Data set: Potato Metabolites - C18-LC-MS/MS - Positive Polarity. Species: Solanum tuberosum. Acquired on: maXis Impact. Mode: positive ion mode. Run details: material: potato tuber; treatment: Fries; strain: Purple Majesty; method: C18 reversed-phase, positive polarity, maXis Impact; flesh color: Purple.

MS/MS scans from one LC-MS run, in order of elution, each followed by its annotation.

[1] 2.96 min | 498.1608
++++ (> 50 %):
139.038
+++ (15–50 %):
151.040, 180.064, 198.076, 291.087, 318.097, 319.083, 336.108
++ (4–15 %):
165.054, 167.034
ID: Likely formula C22H27NO12 ([M+H]+, ion C22H28NO12+). Class: Flavonoids.
Peak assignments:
  139.038 C7H7O3+
  165.054 C9H9O3+
  167.034 C8H7O4+
  180.064 C9H10NO3+
  198.076 C9H12NO4+
  318.097 C16H16NO6+
  319.083 C19H13NO4+•
  336.108 C16H18NO7+

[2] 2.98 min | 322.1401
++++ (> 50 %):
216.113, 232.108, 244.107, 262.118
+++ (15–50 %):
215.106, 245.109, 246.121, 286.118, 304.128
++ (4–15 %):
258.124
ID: Likely formula C15H19N3O5 ([M+H]+, ion C15H20N3O5+).
Peak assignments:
  215.106 C14H15O2+
  216.113 C12H14N3O+
  232.108 C12H14N3O2+ loss of C3H6O3
  244.107 C13H14N3O2+ loss of C2H6O3
  258.124 C14H16N3O2+ loss of CH2O2 + H2O
  262.118 C13H16N3O3+ loss of C2H4O2
  286.118 C15H16N3O3+ loss of 2 H2O
  304.128 C15H18N3O4+ loss of H2O

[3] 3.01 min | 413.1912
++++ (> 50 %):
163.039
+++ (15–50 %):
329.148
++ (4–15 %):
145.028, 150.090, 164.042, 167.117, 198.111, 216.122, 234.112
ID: Likely formula C19H28N2O8 ([M+H]+, ion C19H29N2O8+).
Ranked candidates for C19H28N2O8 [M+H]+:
  O=C(C=Cc1ccc(O)c(O)c1)NCCCCNCC(=O)C(O)C(O)C(O)CO (in silico): 17%
  something else: 83%
Peak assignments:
  145.028 C9H5O2+
  150.090 C9H12NO+
  163.039 C9H7O3+
  167.117 C9H15N2O+
  198.111 C10H16NO3+
  216.122 C10H18NO4+
  234.112 C13H16NO3+
  329.148 C18H21N2O4+ loss of CH8O4

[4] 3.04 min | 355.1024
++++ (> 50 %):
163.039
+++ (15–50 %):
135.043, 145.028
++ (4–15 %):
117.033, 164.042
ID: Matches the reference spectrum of Chlorogenic Acid. Formula C16H18O9, ion [M+H]+, structure C1(O)C(O)CC(O)(C(=O)O)CC1OC(=O)C=Cc1ccc(O)c(O)c1. The spectrum does not separate it from Cryptochlorogenic acid (O=C(C=Cc1ccc(O)c(O)c1)OC1C(O)CC(O)(C(=O)O)CC1O).
Peak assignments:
  117.033 C8H5O+
  135.043 C8H7O2+
  145.028 C9H5O2+
  163.039 C9H7O3+

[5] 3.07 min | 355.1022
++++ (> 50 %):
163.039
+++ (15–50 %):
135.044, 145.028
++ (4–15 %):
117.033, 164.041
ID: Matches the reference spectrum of Chlorogenic Acid. Formula C16H18O9, ion [M+H]+, structure O=C(C=Cc1ccc(O)c(O)c1)OC1CC(O)(C(=O)O)CC(O)C1O. The isomer Cryptochlorogenic acid (O=C(C=Cc1ccc(O)c(O)c1)OC1C(O)CC(O)(C(=O)O)CC1O) fits about as well. Class: Organooxygen compounds.
Peak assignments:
  117.033 C8H5O+
  135.044 C8H7O2+
  145.028 C9H5O2+
  163.039 C9H7O3+

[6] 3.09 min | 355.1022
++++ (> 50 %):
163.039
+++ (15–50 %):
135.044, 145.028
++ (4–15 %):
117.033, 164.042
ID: Chlorogenic Acid, C16H18O9, [M+H]+, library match (level 2). SMILES O=C(C=Cc1ccc(O)c(O)c1)OC1CC(O)(C(=O)O)CC(O)C1O The isomer Cryptochlorogenic acid (O=C(C=Cc1ccc(O)c(O)c1)OC1C(O)CC(O)(C(=O)O)CC1O) fits about as well. Belongs to Organic oxygen compounds > Organooxygen compounds.
Peak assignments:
  117.033 C8H5O+
  135.044 C8H7O2+
  145.028 C9H5O2+
  163.039 C9H7O3+

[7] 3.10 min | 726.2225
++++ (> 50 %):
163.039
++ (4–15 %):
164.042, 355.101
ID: Likely formula C32H36O18 ([M+NH4]+, ion C32H40NO18+). Class: Organooxygen compounds.
Peak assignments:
  163.039 C9H7O3+
  355.101 C16H19O9+

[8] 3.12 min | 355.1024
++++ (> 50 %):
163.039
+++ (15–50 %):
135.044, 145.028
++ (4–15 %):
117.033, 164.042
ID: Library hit: Chlorogenic Acid; C16H18O9; [M+H]+; O=C(C=Cc1ccc(O)c(O)c1)OC1CC(O)(C(=O)O)CC(O)C1O. Alternative with the same formula: Cryptochlorogenic acid (O=C(C=Cc1ccc(O)c(O)c1)OC1C(O)CC(O)(C(=O)O)CC1O).
Peak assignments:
  117.033 C8H5O+
  135.044 C8H7O2+
  145.028 C9H5O2+
  163.039 C9H7O3+

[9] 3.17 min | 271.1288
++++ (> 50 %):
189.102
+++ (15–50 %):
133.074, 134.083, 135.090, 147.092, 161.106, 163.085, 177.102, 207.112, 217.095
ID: Likely formula C12H18N2O5 ([M+H]+, ion C12H19N2O5+).
Peak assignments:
  134.083 C8H10N2+•
  135.090 C8H11N2+
  161.106 C10H13N2+
  177.102 C10H13N2O+ loss of C2H6O4
  189.102 C11H13N2O+ loss of CH6O4
  207.112 C11H15N2O2+ loss of CH2O2 + H2O

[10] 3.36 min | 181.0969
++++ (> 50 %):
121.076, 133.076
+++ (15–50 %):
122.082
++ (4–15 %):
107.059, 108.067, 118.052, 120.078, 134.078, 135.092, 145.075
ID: Ion formula C9H13N2O2+; adduct and structure open.
Peak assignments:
  107.059 C6H7N2+ loss of C3H6O2
  121.076 C7H9N2+ loss of C2H4O2
  133.076 C8H9N2+ loss of CH4O2
  135.092 C8H11N2+ loss of CH2O2
  145.075 C9H9N2+ loss of 2 H2O

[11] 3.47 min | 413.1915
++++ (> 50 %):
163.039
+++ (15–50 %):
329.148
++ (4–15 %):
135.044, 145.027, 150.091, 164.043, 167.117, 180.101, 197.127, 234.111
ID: Likely formula C19H28N2O8 ([M+H]+, ion C19H29N2O8+).
Ranked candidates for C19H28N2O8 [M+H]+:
  O=C(C=Cc1ccc(O)c(O)c1)NCCCCNCC(=O)C(O)C(O)C(O)CO (in silico): 17%
  something else: 83%
Peak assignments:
  135.044 C8H7O2+
  150.091 C9H12NO+
  163.039 C9H7O3+
  167.117 C9H15N2O+
  180.101 C10H14NO2+
  197.127 C10H17N2O2+
  234.111 C13H16NO3+
  329.148 C18H21N2O4+ loss of CH8O4

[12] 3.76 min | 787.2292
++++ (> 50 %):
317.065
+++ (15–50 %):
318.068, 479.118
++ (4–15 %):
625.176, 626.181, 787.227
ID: Ion formula C34H43O21+; adduct and structure open. Class: Flavonoids.
Ranked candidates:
  COc1cc(-c2oc3cc(OC4OC(COC5OC(C)C(O)C(O)C5O)C(O)C(O)C4O)cc(O)c3c(=O)c2OC2OC(CO)C(O)C(O)C2O)ccc1O as [M+H]+: 12%
  COc1cc(-c2oc3cc(OC4OC(CO)C(O)C(O)C4O)cc(O)c3c(=O)c2OC2OC(COC3OC(C)C(O)C(O)C3O)C(O)C(O)C2O)ccc1O as [M+H]+: 8%
  COc1ccc(-c2oc3cc(OC4OC(CO)C(O)C(O)C4O)cc(O)c3c(=O)c2OC2OC(COC3OC(C)C(O)C(O)C3O)C(O)C(O)C2O)cc1O as [M+H]+: 7%
  COc1cc(-c2[o+]c3cc(O)cc(OC4OC(CO)C(O)C(O)C4O)c3cc2OC2OC(COC3OC(C)C(O)C(O)C3O)C(O)C(O)C2O)cc(O)c1O as [M]+: 7%
  something else: 66%
Peak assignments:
  317.065 C16H13O7+
  479.118 C22H23O12+
  625.176 C28H33O16+
  787.227 C34H43O21+ (precursor)

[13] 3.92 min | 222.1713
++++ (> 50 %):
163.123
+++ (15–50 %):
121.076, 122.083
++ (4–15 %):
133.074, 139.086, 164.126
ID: Likely formula C11H19N5 ([M+H]+, ion C11H20N5+). Class: Diazines.
Peak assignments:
  121.076 C7H9N2+
  122.083 C7H10N2+•
  163.123 C10H15N2+ loss of CH5N3

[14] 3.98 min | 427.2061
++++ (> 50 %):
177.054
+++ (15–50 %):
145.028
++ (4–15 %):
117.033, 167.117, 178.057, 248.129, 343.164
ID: Likely formula C20H30N2O8 ([M+H]+, ion C20H31N2O8+). Class: Cinnamic acids and derivatives.
Ranked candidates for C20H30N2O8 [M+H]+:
  COc1cc(C=CC(=O)NCCCCNCC(=O)C(O)C(O)C(O)CO)ccc1O (in silico): 21%
  something else: 79%
Peak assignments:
  117.033 C8H5O+
  145.028 C9H5O2+
  167.117 C9H15N2O+
  177.054 C10H9O3+
  343.164 C19H23N2O4+ loss of CH8O4

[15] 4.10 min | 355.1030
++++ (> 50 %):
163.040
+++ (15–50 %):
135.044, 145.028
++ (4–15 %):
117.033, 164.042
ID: Ion formula C16H19O9+; adduct and structure open. Another ion of the same compound would help confirm this.
Peak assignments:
  117.033 C8H5O+
  135.044 C8H7O2+
  145.028 C9H5O2+
  163.040 C9H7O3+

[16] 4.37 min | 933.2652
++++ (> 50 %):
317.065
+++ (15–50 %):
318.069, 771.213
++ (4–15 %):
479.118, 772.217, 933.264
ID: Level 2: Petunidin-3-coumaroyl rutinoside-5-glucoside | C43H49O23 | [M]+ | COc1cc(-c2[o+]c3cc(O)cc(OC4OC(CO)C(O)C(O)C4O)c3cc2OC2OC(COC3OC(C)C(OC(=O)C=Cc4ccc(O)cc4)C(O)C3O)C(O)C(O)C2O)cc(O)c1O Regioisomers cannot be ruled out by MS2.
Peak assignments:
  317.065 C16H13O7+
  479.118 C22H23O12+
  771.213 C37H39O18+
  933.264 C43H49O23+ (precursor)

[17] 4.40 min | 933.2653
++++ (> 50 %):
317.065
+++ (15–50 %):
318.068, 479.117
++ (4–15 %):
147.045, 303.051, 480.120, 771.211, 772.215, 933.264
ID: Level 2: Petunidin-3-coumaroyl rutinoside-5-glucoside | C43H49O23 | [M]+ | COc1cc(-c2[o+]c3cc(O)cc(OC4OC(CO)C(O)C(O)C4O)c3cc2OC2OC(COC3OC(C)C(OC(=O)C=Cc4ccc(O)cc4)C(O)C3O)C(O)C(O)C2O)cc(O)c1O No standard was run, so an isomer is possible. Compound class: Flavonoids.
Peak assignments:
  317.065 C16H13O7+
  479.117 C22H23O12+
  771.211 C37H39O18+
  933.264 C43H49O23+ (precursor)

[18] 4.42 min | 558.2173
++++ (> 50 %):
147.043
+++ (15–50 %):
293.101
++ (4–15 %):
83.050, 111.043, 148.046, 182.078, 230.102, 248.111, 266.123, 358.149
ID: Likely formula C25H35NO13 ([M+H]+, ion C25H36NO13+).
Peak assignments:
  83.050 C5H7O+
  111.043 C6H7O2+
  147.043 C9H7O2+
  230.102 C10H16NO5+
  248.111 C10H18NO6+
  266.123 C10H20NO7+
  293.101 C15H17O6+
  358.149 C16H24NO8+

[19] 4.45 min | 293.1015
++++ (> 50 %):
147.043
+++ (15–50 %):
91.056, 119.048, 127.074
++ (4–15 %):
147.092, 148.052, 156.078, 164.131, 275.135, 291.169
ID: Ion formula C15H17O6+; adduct and structure open. Class: Cinnamic acids and derivatives.
Peak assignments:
  119.048 C8H7O+
  127.074 C7H11O2+
  147.043 C9H7O2+
  148.052 C9H8O2+•

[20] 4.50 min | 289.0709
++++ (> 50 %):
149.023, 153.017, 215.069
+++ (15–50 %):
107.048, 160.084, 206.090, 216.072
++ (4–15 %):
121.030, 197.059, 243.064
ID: Likely formula C15H12O6 ([M+H]+, ion C15H13O6+).
Ranked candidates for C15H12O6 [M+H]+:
  Dihydrokaempferol, O=C1c2c(O)cc(O)cc2OC(c2ccc(O)cc2)C1O: 13%
  something else: 87%
Peak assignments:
  107.048 C7H7O+
  149.023 C8H5O3+
  153.017 C7H5O4+
  197.059 C13H9O2+ loss of C2H4O4
  215.069 C13H11O3+ loss of C2H2O3
  243.064 C14H11O4+ loss of CH2O2

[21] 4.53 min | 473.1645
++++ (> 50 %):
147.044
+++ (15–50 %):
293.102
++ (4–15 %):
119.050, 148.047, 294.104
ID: Likely formula C21H28O12 ([M+H]+, ion C21H29O12+).
Ranked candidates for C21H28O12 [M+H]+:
  CC1OC(OCC2OC(O)C(O)C(O)C2O)C(O)C(O)C1OC(=O)C=Cc1ccc(O)cc1 (in silico): 10%
  CC1OC(OCC2OC(O)C(O)C(O)C2O)C(OC(=O)C=Cc2ccc(O)cc2)C(O)C1O (in silico): 5%
  something else: 85%
Peak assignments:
  119.050 C8H7O+
  147.044 C9H7O2+
  293.102 C15H17O6+

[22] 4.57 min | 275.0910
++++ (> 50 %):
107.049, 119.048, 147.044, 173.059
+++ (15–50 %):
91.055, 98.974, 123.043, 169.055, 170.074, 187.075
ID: Ion formula C15H15O5+; adduct and structure open.
Peak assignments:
  91.055 C7H7+
  107.049 C7H7O+
  119.048 C8H7O+
  123.043 C7H7O2+
  147.044 C9H7O2+
  173.059 C11H9O2+
  187.075 C12H11O2+ loss of C3H4O3

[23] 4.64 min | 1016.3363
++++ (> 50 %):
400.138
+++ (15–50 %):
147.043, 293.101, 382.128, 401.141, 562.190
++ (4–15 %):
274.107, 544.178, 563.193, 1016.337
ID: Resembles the [M]+ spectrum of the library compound (COc1cc(-c2[o+]c3cccc(OC4OC(CO)C(O)C(O)C4O)c3cc2OC2OC(COC3OC(C)C(OC(=O)C=Cc4ccc(O)cc4)C(O)C3O)C(O)C(O)C2O)cc(O)c1O, m/z 917.2710); the precursor differs by +C5H9NO. Ion formula C48H58NO23+. Treat the relationship as a lead only.
Peak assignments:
  147.043 C9H7O2+
  293.101 C15H17O6+
  400.138 C21H22NO7+
  562.190 C27H32NO12+
  1016.337 C48H58NO23+ (precursor)

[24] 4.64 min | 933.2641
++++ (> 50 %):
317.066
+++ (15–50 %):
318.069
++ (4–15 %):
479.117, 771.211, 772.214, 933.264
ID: Putatively Petunidin-3-coumaroyl rutinoside-5-glucoside (C43H49O23, [M]+): COc1cc(-c2[o+]c3cc(O)cc(OC4OC(CO)C(O)C(O)C4O)c3cc2OC2OC(COC3OC(C)C(OC(=O)C=Cc4ccc(O)cc4)C(O)C3O)C(O)C(O)C2O)cc(O)c1O A positional isomer or stereoisomer could give the same spectrum.
Peak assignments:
  317.066 C16H13O7+
  479.117 C22H23O12+
  771.211 C37H39O18+
  933.264 C43H49O23+ (precursor)

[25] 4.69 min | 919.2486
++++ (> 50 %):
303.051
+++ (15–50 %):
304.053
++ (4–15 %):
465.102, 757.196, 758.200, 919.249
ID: Ion formula C42H47O23+; adduct and structure open. Class: Flavonoids.
Peak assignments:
  303.051 C15H11O7+
  465.102 C21H21O12+
  757.196 C36H37O18+
  919.249 C42H47O23+ (precursor)

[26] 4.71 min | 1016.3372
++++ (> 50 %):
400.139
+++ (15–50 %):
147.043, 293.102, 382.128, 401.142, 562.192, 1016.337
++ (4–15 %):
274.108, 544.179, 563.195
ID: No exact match. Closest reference: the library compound, COc1cc(-c2[o+]c3cccc(OC4OC(CO)C(O)C(O)C4O)c3cc2OC2OC(COC3OC(C)C(OC(=O)C=Cc4ccc(O)cc4)C(O)C3O)C(O)C(O)C2O)cc(O)c1O ([M]+ 917.2710), shifted by +99.0684 (+C5H9NO). That gives C48H58NO23+. The formula is firmer than the structure.
Peak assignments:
  147.043 C9H7O2+
  293.102 C15H17O6+
  400.139 C21H22NO7+
  562.192 C27H32NO12+
  1016.337 C48H58NO23+ (precursor)

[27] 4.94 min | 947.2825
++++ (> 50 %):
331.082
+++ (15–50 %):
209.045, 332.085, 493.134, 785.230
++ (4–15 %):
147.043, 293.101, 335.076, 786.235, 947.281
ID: Ion formula C44H51O23+; adduct and structure open. Class: Flavonoids.
Peak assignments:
  147.043 C9H7O2+
  209.045 C10H9O5+
  293.101 C15H17O6+
  331.082 C17H15O7+
  335.076 C16H15O8+
  493.134 C23H25O12+
  947.281 C44H51O23+ (precursor)

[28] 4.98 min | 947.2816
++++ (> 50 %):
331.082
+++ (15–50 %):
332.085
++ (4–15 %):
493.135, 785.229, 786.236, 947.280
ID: Ion formula C44H51O23+; adduct and structure open.
Peak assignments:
  331.082 C17H15O7+
  493.135 C23H25O12+
  785.229 C38H41O18+
  947.280 C44H51O23+ (precursor)

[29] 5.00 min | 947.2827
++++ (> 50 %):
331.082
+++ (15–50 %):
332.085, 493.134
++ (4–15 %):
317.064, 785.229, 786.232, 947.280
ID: Ion formula C44H51O23+; adduct and structure open. Class: Flavonoids.
Peak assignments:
  317.064 C16H13O7+
  331.082 C17H15O7+
  493.134 C23H25O12+
  785.229 C38H41O18+
  947.280 C44H51O23+ (precursor)

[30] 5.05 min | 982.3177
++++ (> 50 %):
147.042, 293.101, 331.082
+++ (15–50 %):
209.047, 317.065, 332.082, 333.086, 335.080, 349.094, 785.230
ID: Ion formula C44H56NO24+; adduct and structure open. Another ion of the same compound would help confirm this.
Peak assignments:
  209.047 C13H7NO2+•
  293.101 C15H17O6+
  317.065 C16H13O7+
  331.082 C17H15O7+
  335.080 C9H19O13+
  349.094 C20H15NO5+•

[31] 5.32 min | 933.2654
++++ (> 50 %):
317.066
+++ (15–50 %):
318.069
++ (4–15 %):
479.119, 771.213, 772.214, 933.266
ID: Putatively Petunidin-3-coumaroyl rutinoside-5-glucoside (C43H49O23, [M]+): OC1C(Oc2cc3c(OC4OC(CO)C(O)C(O)C4O)cc(O)cc3[o+]c2-c2cc(O)c(O)c(OC)c2)OC(COC2OC(C)C(OC(=O)C=Cc3ccc(O)cc3)C(O)C2O)C(O)C1O Regioisomers cannot be ruled out by MS2. Belongs to Phenylpropanoids and polyketides > Flavonoids.
Peak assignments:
  317.066 C16H13O7+
  479.119 C22H23O12+
  771.213 C37H39O18+
  933.266 C43H49O23+ (precursor)

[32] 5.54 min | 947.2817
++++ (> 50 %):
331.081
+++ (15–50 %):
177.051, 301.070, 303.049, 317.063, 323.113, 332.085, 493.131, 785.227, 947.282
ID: Ion formula C44H51O23+; adduct and structure open. Class: Flavonoids.
Ranked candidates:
  Malvidin-3-(p-coumaroyl)-rutinoside-5-glucoside, COc1cc(-c2[o+]c3cc(O)cc(OC4OC(CO)C(O)C(O)C4O)c3cc2OC2OC(COC3OC(C)C(OC(=O)C=Cc4ccc(O)cc4)C(O)C3O)C(O)C(O)C2O)cc(OC)c1O as [M]+: 30%
  COc1cc(-c2oc3cc(=O)cc(OC4OC(CO)C(O)C(O)C4O)c-3cc2OC2OC(COC3OC(C)C(OC(=O)C=Cc4ccc(O)cc4)C(O)C3O)C(O)C(O)C2O)cc(OC)c1O as [M+H]+: 3%
  something else: 67%
Peak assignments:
  301.070 C16H13O6+
  303.049 C15H11O7+
  317.063 C16H13O7+
  323.113 C16H19O7+
  331.081 C17H15O7+
  493.131 C23H25O12+
  785.227 C38H41O18+
  947.282 C44H51O23+ (precursor)

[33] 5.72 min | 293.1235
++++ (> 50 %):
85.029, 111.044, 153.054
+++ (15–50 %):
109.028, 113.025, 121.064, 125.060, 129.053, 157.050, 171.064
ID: Ion formula C12H21O8+; adduct and structure open.
Peak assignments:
  85.029 C4H5O2+
  109.028 C6H5O2+
  111.044 C6H7O2+
  121.064 C8H9O+
  125.060 C7H9O2+
  153.054 C8H9O3+
  171.064 C8H11O4+

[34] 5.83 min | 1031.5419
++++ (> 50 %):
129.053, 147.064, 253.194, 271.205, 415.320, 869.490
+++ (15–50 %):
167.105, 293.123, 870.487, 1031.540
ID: Ion formula C51H83O21+; adduct and structure open. Class: Steroids and steroid derivatives.
Peak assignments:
  129.053 C6H9O3+
  167.105 C10H15O2+
  253.194 C19H25+
  271.205 C19H27O+
  293.123 C12H21O8+
  415.320 C27H43O3+
  1031.540 C51H83O21+ (precursor)

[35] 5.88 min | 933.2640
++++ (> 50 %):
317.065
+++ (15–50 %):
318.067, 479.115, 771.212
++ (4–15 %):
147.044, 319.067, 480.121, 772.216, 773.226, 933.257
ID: [M]+ of C43H49O23. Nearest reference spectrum Petunidin-3-coumaroyl rutinoside-5-glucoside, COc1cc(-c2[o+]c3cc(O)cc(OC4OC(CO)C(O)C(O)C4O)c3cc2OC2OC(COC3OC(C)C(OC(=O)C=Cc4ccc(O)cc4)C(O)C3O)C(O)C(O)C2O)cc(O)c1O; the fit is partial, so an isomer is as likely. Class: Phenylpropanoids and polyketides / Flavonoids.
Peak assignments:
  317.065 C16H13O7+
  479.115 C22H23O12+
  771.212 C37H39O18+
  933.257 C43H49O23+ (precursor)

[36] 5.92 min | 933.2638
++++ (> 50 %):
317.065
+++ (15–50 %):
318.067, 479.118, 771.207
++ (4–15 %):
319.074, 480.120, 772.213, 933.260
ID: [M]+ of C43H49O23. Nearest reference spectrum Petunidin-3-coumaroyl rutinoside-5-glucoside, COc1cc(-c2[o+]c3cc(O)cc(OC4OC(CO)C(O)C(O)C4O)c3cc2OC2OC(COC3OC(C)C(OC(=O)C=Cc4ccc(O)cc4)C(O)C3O)C(O)C(O)C2O)cc(O)c1O; the fit is partial, so an isomer is as likely.
Peak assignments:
  317.065 C16H13O7+
  479.118 C22H23O12+
  933.260 C43H49O23+ (precursor)

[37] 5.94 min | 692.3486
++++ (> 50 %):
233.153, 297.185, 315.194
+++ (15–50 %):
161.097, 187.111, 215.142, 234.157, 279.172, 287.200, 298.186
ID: Likely formula C32H50O15 ([M+NH4]+, ion C32H54NO15+). Class: Prenol lipids.
Peak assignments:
  161.097 C11H13O+
  187.111 C13H15O+
  215.142 C15H19O+
  233.153 C15H21O2+
  287.200 C19H27O2+
  297.185 C20H25O2+
  315.194 C20H27O3+

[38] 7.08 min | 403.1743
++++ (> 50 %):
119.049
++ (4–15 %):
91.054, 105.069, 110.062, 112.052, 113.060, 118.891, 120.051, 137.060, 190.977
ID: Ion formula C22H27O7+; adduct and structure open.
Peak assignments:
  91.054 C7H7+
  105.069 C8H9+
  113.060 C6H9O2+
  119.049 C8H7O+
  137.060 C8H9O2+

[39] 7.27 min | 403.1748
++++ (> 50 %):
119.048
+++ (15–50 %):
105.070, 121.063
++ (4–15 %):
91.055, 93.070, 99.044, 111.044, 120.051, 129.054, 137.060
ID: Likely formula C22H26O7 ([M+H]+, ion C22H27O7+).
Ranked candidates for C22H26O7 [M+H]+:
  Cc1ccc(C2OC3COC(c4ccc(CO)cc4)OC3C(C(O)CO)O2)cc1 (in silico): 6%
  Cc1ccc(C2OCC3OC(c4ccc(CO)cc4)OC(C(O)CO)C3O2)cc1 (in silico): 4%
  Cc1ccc(C(=O)OCC(O)C(O)C(O)C2COC(c3ccc(C)cc3)O2)cc1 (in silico): 4%
  something else: 86%
Peak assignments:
  91.055 C7H7+
  93.070 C7H9+
  99.044 C5H7O2+
  105.070 C8H9+
  111.044 C6H7O2+
  119.048 C8H7O+
  129.054 C6H9O3+
  137.060 C8H9O2+

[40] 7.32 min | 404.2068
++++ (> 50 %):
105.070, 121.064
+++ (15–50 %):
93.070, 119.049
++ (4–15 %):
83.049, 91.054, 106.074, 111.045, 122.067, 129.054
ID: Likely formula C22H26O6 ([M+NH4]+, ion C22H30NO6+).
Ranked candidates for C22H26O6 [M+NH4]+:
  Cc1ccc(C2OC3COC(c4ccc(C)cc4)OC3C(C(O)CO)O2)cc1: 47%
  Cc1ccc(C2OCC(C(O)C(O)C3COC(c4ccc(C)cc4)O3)O2)cc1: 9%
  Cc1ccccc1C1OC2COC(c3ccccc3C)OC2C(C(O)CO)O1: 4%
  Cc1ccc(C2OCC(C3OC(c4ccc(C)cc4)OC3C(O)CO)O2)cc1: 3%
  something else: 37%
Peak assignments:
  83.049 C5H7O+
  91.054 C7H7+
  93.070 C7H9+
  105.070 C8H9+
  119.049 C8H7O+
  121.064 C8H9O+
  129.054 C6H9O3+

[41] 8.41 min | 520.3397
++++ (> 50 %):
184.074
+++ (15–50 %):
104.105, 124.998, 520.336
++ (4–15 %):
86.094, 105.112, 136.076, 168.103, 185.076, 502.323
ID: [M+H]+ of LPC 18:2, C26H50NO7P (rule-based lipid annotation). Double-bond position and branching are not determined.
Peak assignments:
  136.076 C8H10NO+
  184.074 C5H15NO4P+
  520.336 C26H51NO7P+ (precursor)
